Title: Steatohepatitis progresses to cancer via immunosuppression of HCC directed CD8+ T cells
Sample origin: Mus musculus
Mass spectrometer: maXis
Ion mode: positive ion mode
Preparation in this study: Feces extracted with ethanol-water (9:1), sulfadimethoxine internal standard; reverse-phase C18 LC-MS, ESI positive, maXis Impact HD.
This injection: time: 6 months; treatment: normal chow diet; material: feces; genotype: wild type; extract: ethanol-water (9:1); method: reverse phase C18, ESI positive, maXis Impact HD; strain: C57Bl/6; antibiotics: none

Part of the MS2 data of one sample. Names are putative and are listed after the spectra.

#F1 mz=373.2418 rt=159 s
> [84.0446, 11] (C4H6NO+)
> [86.0964, 100] (C5H12N+)
> [110.0706, 8] (C5H8N3+)
> [120.0780, 13] (C8H10N+)
> [129.0987, 11]
> [130.0824, 8]
> [131.1147, 11]
> [132.1001, 41] (C6H14NO2+)
> [136.0724, 26]
> [147.1102, 14] (C6H15N2O2+)
> [196.1422, 21] (C10H18N3O+)
> [197.1270, 40] (C10H17N2O2+)
> [214.1550, 15]
> [215.1367, 27] (C10H19N2O3+)
> [225.1167, 9] (C6H17N4O5+)
> [242.1488, 55] (C11H20N3O3+)
> [243.1322, 38] (C11H19N2O4+)
> [260.1598, 17]
> [355.2351, 19] (C17H31N4O4+ (loss of H2O))
> [356.2225, 19]
> [371.1885, 9]
> [373.2432, 86] (precursor)
#F2 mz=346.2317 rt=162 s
> [84.0802, 10] (C5H10N+)
> [86.0953, 100] (C5H12N+)
> [132.1001, 13] (C6H14NO2+)
> [142.1214, 8] (C8H16NO+)
> [147.1125, 8] (C6H15N2O2+)
> [169.1306, 9] (C9H17N2O+)
> [187.0878, 8]
> [187.1425, 38] (C9H19N2O2+)
> [188.1444, 12]
> [197.1214, 8]
> [199.1772, 43] (C11H23N2O+)
> [200.1807, 10]
> [215.1362, 96] (C10H19N2O3+)
> [216.1406, 17]
> [227.1734, 95] (C12H23N2O2+)
> [228.1767, 9]
> [231.1659, 33] (C11H23N2O3+)
> [233.1524, 35] (C15H21O2+)
> [234.1515, 8]
> [328.2207, 16] (C16H30N3O4+ (loss of H2O))
> [344.2485, 46]
> [346.2336, 44] (precursor)
#F3 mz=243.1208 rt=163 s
> [86.0936, 6]
> [113.0541, 6]
> [117.0716, 6]
> [119.0846, 33] (C9H11+)
> [120.0897, 11]
> [128.0747, 7]
> [136.9507, 6]
> [137.0933, 12] (C9H13O+)
> [145.0993, 6] (C11H13+ (loss of CH6O5))
> [161.0942, 28] (C11H13O+ (loss of CH6O4))
> [165.0890, 42] (C10H13O2+ (loss of C2H6O3))
> [179.1049, 71] (C11H15O2+ (loss of CH2O2 + H2O))
> [180.0993, 7]
> [189.0919, 21]
> [192.1153, 6]
> [207.1024, 30] (C12H15O3+ (loss of 2 H2O))
> [208.1005, 6]
> [224.7514, 7]
> [225.1094, 100] (C12H17O4+ (loss of H2O))
> [226.1176, 10]
> [226.1523, 6]
> [235.1456, 6]
#F4 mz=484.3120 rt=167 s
> [86.0967, 11] (C5H12N+)
> [120.0798, 6] (C8H10N+)
> [126.0545, 3] (C6H8NO2+)
> [136.0752, 5] (C8H10NO+)
> [141.1008, 10] (C7H13N2O+)
> [166.0560, 3]
> [169.0956, 24] (C8H13N2O2+)
> [173.1288, 3] (C8H17N2O2+)
> [175.0700, 3] (C6H11N2O4+)
> [183.1480, 11] (C10H19N2O+)
> [185.1255, 4]
> [201.1204, 4]
> [203.1375, 7] (C9H19N2O3+)
> [211.1418, 21] (C11H19N2O2+)
> [213.1234, 4]
> [282.1792, 26] (C14H24N3O3+)
> [283.1851, 4]
> [367.2675, 7] (C19H35N4O3+)
> [371.2255, 10] (C17H31N4O5+)
> [395.2646, 5] (C20H35N4O4+ (loss of C3H7NO2))
> [482.2626, 4]
> [484.3117, 100] (precursor)
#F5 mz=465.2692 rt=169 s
> [84.0435, 8] (C4H6NO+)
> [86.0948, 35] (C5H12N+)
> [120.0813, 15] (C8H10N+)
> [129.1036, 13]
> [132.0993, 11]
> [136.0750, 89] (C8H10NO+)
> [137.0794, 10]
> [207.1116, 72] (C11H15N2O2+)
> [215.1386, 20] (C10H19N2O3+)
> [217.1318, 9] (C13H17N2O+)
> [231.1682, 83] (C11H23N2O3+)
> [235.1059, 100] (C12H15N2O3+)
> [235.1408, 8]
> [263.1351, 13]
> [289.1590, 8]
> [334.1726, 92] (C17H24N3O4+)
> [335.1785, 13]
> [361.2136, 8] (C20H29N2O4+)
> [368.1873, 8]
> [462.7611, 9]
> [463.2560, 29]
> [465.2719, 47] (precursor)
#F6 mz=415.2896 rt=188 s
> [84.0826, 12]
> [86.0958, 66] (C5H12N+)
> [116.0687, 18] (C5H10NO2+)
> [120.0791, 45] (C8H10N+)
> [129.0994, 16] (C6H13N2O+)
> [132.1015, 12] (C6H14NO2+)
> [136.0843, 14] (C7H10N3+)
> [157.1309, 56] (C8H17N2O+)
> [159.0883, 14]
> [166.0823, 16]
> [185.1257, 46] (C9H17N2O2+)
> [185.1641, 32] (C10H21N2O+)
> [213.1587, 27] (C11H21N2O2+)
> [231.1336, 12] (C10H19N2O4+)
> [231.1672, 87] (C11H23N2O3+)
> [249.1193, 27] (C8H17N4O5+)
> [267.1325, 14]
> [284.1958, 100]
> [285.1959, 18] (C18H25N2O+)
> [342.2009, 11] (C16H28N3O5+ (loss of C4H11N))
> [412.7351, 14]
> [415.2901, 35] (precursor)
#F7 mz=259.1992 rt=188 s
> [81.0329, 3]
> [86.0961, 35] (C5H12N+)
> [89.0390, 3] (C7H5+)
> [128.0685, 3]
> [146.1154, 39] (C7H16NO2+)
> [149.0131, 3]
> [157.9808, 3]
> [160.1305, 69] (C8H18NO2+ (loss of C5H9NO))
> [161.1320, 4]
> [169.1157, 3]
> [177.1030, 3]
> [182.0418, 3]
> [185.1659, 14]
> [186.1673, 4]
> [195.0146, 4]
> [212.9946, 3]
> [213.1589, 6] (C11H21N2O2+ (loss of C2H6O))
> [220.0872, 4]
> [229.0906, 4]
> [231.8154, 4]
> [239.0365, 4]
> [259.1981, 100] (precursor)
#F8 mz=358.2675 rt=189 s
> [86.0953, 56] (C5H12N+)
> [87.0995, 12]
> [110.0720, 13]
> [120.0802, 18] (C8H10N+)
> [123.1143, 7] (C9H15+)
> [129.1002, 9] (C6H13N2O+)
> [132.1015, 10] (C6H14NO2+)
> [199.1590, 15]
> [199.1809, 47] (C11H23N2O+)
> [200.1818, 11]
> [216.1205, 22] (C10H18NO4+)
> [227.1736, 100] (C12H23N2O2+)
> [228.1735, 16] (C16H22N+)
> [231.0991, 7]
> [245.1860, 20]
> [250.1541, 25]
> [263.1328, 9]
> [316.1225, 11]
> [321.1523, 8]
> [351.1557, 8]
> [356.1248, 8]
> [358.2659, 24] (precursor)
#F9 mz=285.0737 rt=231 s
> [89.0629, 1]
> [98.9092, 1]
> [120.0830, 1]
> [139.1109, 1]
> [144.0541, 1]
> [149.1295, 1]
> [162.0325, 1]
> [169.0610, 2]
> [193.0621, 1] (C14H9O+ (loss of C2H4O4))
> [197.0584, 3] (C13H9O2+ (loss of C3H4O3))
> [213.0483, 2]
> [214.0564, 2]
> [225.0491, 1]
> [229.0836, 2] (C14H13O3+ (loss of C2O2))
> [236.1118, 1]
> [242.0565, 8]
> [243.0573, 1]
> [253.0486, 1] (C15H9O4+ (loss of CH4O))
> [270.0485, 16]
> [271.0515, 2]
> [275.2577, 1]
> [285.0745, 100] (precursor)
#F10 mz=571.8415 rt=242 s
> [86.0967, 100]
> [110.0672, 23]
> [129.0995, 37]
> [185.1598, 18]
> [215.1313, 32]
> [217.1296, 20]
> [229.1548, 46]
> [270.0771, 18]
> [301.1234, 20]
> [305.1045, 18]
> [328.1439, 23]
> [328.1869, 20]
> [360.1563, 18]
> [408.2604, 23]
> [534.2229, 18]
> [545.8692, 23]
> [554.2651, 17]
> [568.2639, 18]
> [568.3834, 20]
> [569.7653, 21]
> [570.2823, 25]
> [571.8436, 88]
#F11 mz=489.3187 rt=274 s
> [111.0799, 14] (C7H11O+)
> [131.0846, 18] (C10H11+)
> [159.1139, 31] (C12H15+)
> [161.1312, 30] (C12H17+)
> [173.1306, 27] (C13H17+)
> [187.1434, 25]
> [219.1333, 22]
> [223.1289, 38] (C13H19O3+)
> [229.1588, 22] (C16H21O+)
> [407.2900, 21] (C28H39O2+ (loss of CH6O4))
> [425.3019, 42] (C28H41O3+ (loss of CH2O2 + H2O))
> [435.2891, 32] (C29H39O3+ (loss of 3 H2O))
> [443.3134, 38] (C28H43O4+ (loss of CH2O2))
> [444.3186, 14]
> [453.2998, 89] (C29H41O4+ (loss of 2 H2O))
> [454.3035, 43]
> [469.3271, 39]
> [471.3093, 100] (C29H43O5+ (loss of H2O))
> [472.3106, 33]
> [487.3118, 20]
> [487.3365, 24]
> [489.3208, 48] (precursor)
#F12 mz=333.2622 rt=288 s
> [95.0854, 16] (C7H11+)
> [109.1006, 7] (C8H13+)
> [121.1014, 13] (C9H13+)
> [123.1134, 6]
> [131.0861, 5] (C10H11+)
> [135.1167, 7] (C10H15+)
> [139.1109, 6] (C9H15O+)
> [161.1315, 7] (C12H17+)
> [165.1255, 6] (C11H17O+)
> [173.1314, 8] (C13H17+)
> [181.1198, 7] (C11H17O2+)
> [187.1507, 6]
> [243.2070, 6] (C18H27+ (loss of H10O5))
> [261.2198, 25] (C18H29O+ (loss of H8O4))
> [279.2314, 100] (C18H31O2+ (loss of 3 H2O))
> [280.2312, 27]
> [297.2395, 52] (C18H33O3+ (loss of 2 H2O))
> [298.2435, 13]
> [315.2474, 5] (C18H35O4+ (loss of H2O))
> [317.1624, 5]
> [321.1624, 5]
> [331.0765, 8]
#F13 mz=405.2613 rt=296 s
> [143.0857, 10] (C11H11+)
> [171.1164, 16] (C13H15+)
> [173.0917, 10]
> [175.1083, 13] (C12H15O+)
> [191.1380, 9]
> [195.1180, 10]
> [197.1322, 14] (C15H17+)
> [211.1477, 13] (C16H19+)
> [223.1430, 9]
> [227.1389, 10] (C16H19O+)
> [253.1637, 14]
> [287.1962, 10] (C19H27O2+)
> [293.1825, 13]
> [351.2265, 28] (C24H31O2+ (loss of 3 H2O))
> [352.2372, 10]
> [353.2499, 23]
> [357.2287, 14]
> [369.2413, 65] (C24H33O3+ (loss of 2 H2O))
> [371.2530, 10]
> [387.2525, 39] (C24H35O4+ (loss of H2O))
> [403.2363, 15]
> [405.2634, 100] (precursor)
#F14 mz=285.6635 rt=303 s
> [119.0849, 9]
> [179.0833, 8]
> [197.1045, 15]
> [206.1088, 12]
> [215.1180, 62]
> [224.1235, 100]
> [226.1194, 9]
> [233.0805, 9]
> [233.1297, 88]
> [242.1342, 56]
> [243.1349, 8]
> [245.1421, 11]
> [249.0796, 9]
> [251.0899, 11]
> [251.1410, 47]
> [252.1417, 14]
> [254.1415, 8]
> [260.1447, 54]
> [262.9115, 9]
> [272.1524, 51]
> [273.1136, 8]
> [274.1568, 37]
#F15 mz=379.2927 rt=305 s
> [123.1175, 2] (C9H15+)
> [133.0635, 2]
> [147.0782, 4] (C10H11O+)
> [151.0756, 5] (C9H11O2+)
> [157.0993, 1]
> [175.0728, 2] (C11H11O2+)
> [189.1271, 2] (C13H17O+)
> [203.1044, 1]
> [206.1121, 2]
> [227.1778, 2]
> [245.1852, 3]
> [247.2061, 1]
> [255.1745, 2]
> [273.1861, 6]
> [290.2121, 2] (C18H28NO2+ (loss of C4H11NO))
> [344.2571, 10] (C22H34NO2+ (loss of H2O + NH3))
> [345.2609, 3]
> [359.2618, 2]
> [361.2822, 48] (C22H37N2O2+ (loss of H2O))
> [362.2890, 10]
> [363.2904, 2]
> [379.2939, 100] (precursor)
#F16 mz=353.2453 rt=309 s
> [143.0842, 13] (C11H11+)
> [145.0994, 22] (C11H13+)
> [157.0983, 17] (C12H13+)
> [169.0973, 13]
> [170.1054, 8]
> [171.1151, 9] (C13H15+)
> [185.1296, 17] (C14H17+)
> [197.1295, 9] (C15H17+)
> [199.1467, 17] (C15H19+)
> [209.1306, 13] (C16H17+)
> [225.1610, 16] (C17H21+)
> [227.1419, 15] (C16H19O+)
> [235.1457, 19] (C18H19+)
> [245.1522, 40] (C16H21O2+)
> [246.1545, 8]
> [253.1577, 18] (C18H21O+)
> [271.1666, 39] (C18H23O2+ (loss of C6H10))
> [272.1703, 9]
> [297.1804, 17] (C20H25O2+ (loss of C4H8))
> [317.2268, 18] (C24H29+ (loss of 2 H2O))
> [335.2339, 33] (C24H31O+ (loss of H2O))
> [353.2445, 100] (precursor)
#F17 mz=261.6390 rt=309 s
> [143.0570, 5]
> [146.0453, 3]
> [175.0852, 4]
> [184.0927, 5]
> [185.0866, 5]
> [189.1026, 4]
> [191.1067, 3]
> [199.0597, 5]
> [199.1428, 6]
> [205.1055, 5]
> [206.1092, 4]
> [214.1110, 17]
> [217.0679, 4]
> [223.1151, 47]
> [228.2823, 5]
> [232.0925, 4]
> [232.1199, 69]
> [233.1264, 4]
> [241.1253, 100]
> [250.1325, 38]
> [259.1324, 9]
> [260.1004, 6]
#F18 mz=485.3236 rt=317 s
> [111.0799, 45] (C7H11O+)
> [133.0996, 33] (C10H13+)
> [147.1161, 26] (C11H15+)
> [159.1149, 33] (C12H15+)
> [161.1308, 22] (C12H17+)
> [173.1309, 64] (C13H17+)
> [175.1468, 39] (C13H19+)
> [176.1503, 22]
> [177.1593, 26]
> [187.1450, 37] (C14H19+)
> [204.1835, 22]
> [215.1685, 23]
> [219.1729, 37] (C15H23O+)
> [231.1338, 27] (C15H19O2+)
> [421.3121, 20]
> [464.3256, 27]
> [467.3156, 58] (C30H43O4+ (loss of H2O))
> [468.3101, 26]
> [469.2933, 23] (C29H41O5+ (loss of CH4))
> [482.3378, 21]
> [483.2933, 29]
> [485.3254, 100] (precursor)
#F19 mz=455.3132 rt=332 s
> [119.0841, 15] (C9H11+)
> [121.0963, 29]
> [133.0982, 24]
> [157.0970, 23]
> [159.1148, 37] (C12H15+)
> [173.1305, 17] (C13H17+)
> [175.1488, 21] (C13H19+)
> [187.1449, 25] (C14H19+)
> [199.1422, 15]
> [201.1611, 21] (C15H21+)
> [203.1375, 20]
> [205.1581, 14] (C14H21O+)
> [225.1596, 19] (C17H21+)
> [237.1521, 17]
> [261.1429, 16]
> [263.1615, 17] (C16H23O3+)
> [289.1782, 17] (C18H25O3+)
> [409.3083, 27] (C28H41O2+ (loss of CH2O2))
> [425.2970, 37] (C28H41O3+ (loss of CH2O))
> [437.3022, 96] (C29H41O3+ (loss of H2O))
> [438.3077, 32]
> [455.3114, 100] (precursor)
#F20 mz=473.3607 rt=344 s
> [95.0844, 11] (C7H11+)
> [111.0782, 13] (C7H11O+)
> [121.0968, 9]
> [123.1143, 10] (C9H15+)
> [133.1007, 10] (C10H13+)
> [149.1293, 20]
> [159.1144, 11] (C12H15+)
> [163.1455, 14] (C12H19+)
> [189.1622, 9] (C14H21+)
> [193.1577, 10] (C13H21O+)
> [201.1614, 11] (C15H21+)
> [203.1799, 12] (C15H23+)
> [207.1706, 12] (C14H23O+)
> [261.1790, 10]
> [409.3096, 10] (C28H41O2+ (loss of C2H8O2))
> [427.3157, 18] (C28H43O3+ (loss of C2H6O))
> [437.2999, 11]
> [437.3378, 18] (C30H45O2+ (loss of 2 H2O))
> [443.3478, 13] (C29H47O3+ (loss of CH2O))
> [455.3534, 33] (C30H47O3+ (loss of H2O))
> [456.3449, 12]
> [473.3603, 100] (precursor)

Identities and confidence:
F1 (373.2418): Likely formula C17H32N4O5 ([M+H]+, ion C17H33N4O5+).
F2 (346.2317): Likely formula C16H31N3O5 ([M+H]+, ion C16H32N3O5+).
F3 (243.1208): Likely formula C12H18O5 ([M+H]+, ion C12H19O5+). (p = 0.94).
Ranked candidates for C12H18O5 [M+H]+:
- O=C(O)CCC12CCCCC1(O)OC(=O)CC2: 10%
- O=C(O)CCC1(CCC(=O)O)CCCCC1=O: 9%
- O=C(O)CCCCC1C(=O)CCC1CC(=O)O (in silico): 7%
- CC1CCC(CC(=O)O)C(CCC(=O)O)C1=O: 5%
- 3-[3-(2-carboxyethyl)-2-oxocyclohexyl]propanoic acid, O=C(O)CCC1CCCC(CCC(=O)O)C1=O: 4%
- none of these: 65%
F4 (484.3120): Likely formula C23H41N5O6 ([M+H]+, ion C23H42N5O6+).
F5 (465.2692): Likely formula C23H36N4O6 ([M+H]+, ion C23H37N4O6+). (p = 0.97)
F6 (415.2896): Likely formula C20H38N4O5 ([M+H]+, ion C20H39N4O5+). Class: Polypeptides. (p = 0.92)
F7 (259.1992): Likely formula C13H26N2O3 ([M+H]+, ion C13H27N2O3+). Class: Carboxylic acids and derivatives.
F8 (358.2675): Likely formula C18H35N3O4 ([M+H]+, ion C18H36N3O4+). (p = 0.92).
Ranked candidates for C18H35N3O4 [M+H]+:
- Leu-leu-leu, CC(C)CC(N)C(=O)NC(CC(C)C)C(=O)NC(CC(C)C)C(=O)O: 14%
- Ile-Ile-Ile, CCC(C)C(N)C(=O)NC(C(=O)NC(C(=O)O)C(C)CC)C(C)CC: 4%
- Ile-Leu-Leu, CCC(C)C(N)C(=O)NC(CC(C)C)C(=O)NC(CC(C)C)C(=O)O: 3%
- Leu-Ile-Leu, CCC(C)C(NC(=O)C(N)CC(C)C)C(=O)NC(CC(C)C)C(=O)O: 3%
- none of these: 76%
F9 (285.0737): Likely formula C16H12O5 ([M+H]+, ion C16H13O5+). (p = 0.95)
F10 (571.8415): No annotation.
F11 (489.3187): Composition C29H45O6+; not identified further.
Ranked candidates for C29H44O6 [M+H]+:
- CC1(C)CCC2(C(=O)O)CCC3=C(CCC4C3(C)CCC3C4(C)CC(O)C(O)C3(C)C(=O)O)C2C1: 12%
- none of these: 88%
F12 (333.2622): Likely formula C18H36O5 ([M+H]+, ion C18H37O5+). Class: Fatty Acyls.
F13 (405.2613): Composition C24H37O5+; not identified further. Class: Steroids and steroid derivatives. (p = 0.98)
F14 (285.6635): Unassigned.
F15 (379.2927): Likely formula C22H38N2O3 ([M+H]+, ion C22H39N2O3+).
F16 (353.2453): Composition C24H33O2+; not identified further. Class: Steroids and steroid derivatives.
F17 (261.6390): Not annotated.
F18 (485.3236): Composition C30H45O5+; not identified further. (p = 0.96)
F19 (455.3132): Composition C29H43O4+; not identified further. (p = 1.00)
F20 (473.3607): Composition C30H49O4+; not identified further. (p = 1.00)
